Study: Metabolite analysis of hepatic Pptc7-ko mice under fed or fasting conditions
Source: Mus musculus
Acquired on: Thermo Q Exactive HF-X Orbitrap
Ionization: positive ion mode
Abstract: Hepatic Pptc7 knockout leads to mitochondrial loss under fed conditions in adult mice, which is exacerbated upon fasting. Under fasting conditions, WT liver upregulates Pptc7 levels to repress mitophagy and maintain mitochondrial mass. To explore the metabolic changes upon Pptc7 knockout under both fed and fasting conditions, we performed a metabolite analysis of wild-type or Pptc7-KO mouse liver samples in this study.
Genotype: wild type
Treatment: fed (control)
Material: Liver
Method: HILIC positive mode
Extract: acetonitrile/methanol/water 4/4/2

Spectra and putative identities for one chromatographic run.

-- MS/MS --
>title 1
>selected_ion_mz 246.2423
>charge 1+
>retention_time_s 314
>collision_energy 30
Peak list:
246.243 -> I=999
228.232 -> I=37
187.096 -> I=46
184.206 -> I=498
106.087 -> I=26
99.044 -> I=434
The ion is C14H32NO2+.
Peaks: 246.243 = precursor | 228.232 = C14H30NO+ | 184.206 = C12H26N+ | 106.087 = C4H12NO2+

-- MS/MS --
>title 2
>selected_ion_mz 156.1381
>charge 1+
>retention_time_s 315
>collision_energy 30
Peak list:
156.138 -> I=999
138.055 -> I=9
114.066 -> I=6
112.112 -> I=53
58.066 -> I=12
The ion is C9H18NO+.
Peaks: 156.138 = precursor | 112.112 = C7H14N+ | 58.066 = C3H8N+

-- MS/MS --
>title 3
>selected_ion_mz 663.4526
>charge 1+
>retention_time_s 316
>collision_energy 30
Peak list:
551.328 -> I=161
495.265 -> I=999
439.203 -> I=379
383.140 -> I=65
Tris(2,4-di-tert-butylphenyl)phosphate, C42H63O4P, [M+H]+, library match (level 2). SMILES CC(C)(C)c1ccc(OP(=O)(Oc2ccc(C(C)(C)C)cc2C(C)(C)C)Oc2ccc(C(C)(C)C)cc2C(C)(C)C)c(C(C)(C)C)c1.
Peaks: 551.328 = C34H48O4P+ | 495.265 = C30H40O4P+ | 439.203 = C26H32O4P+ | 383.140 = C22H24O4P+
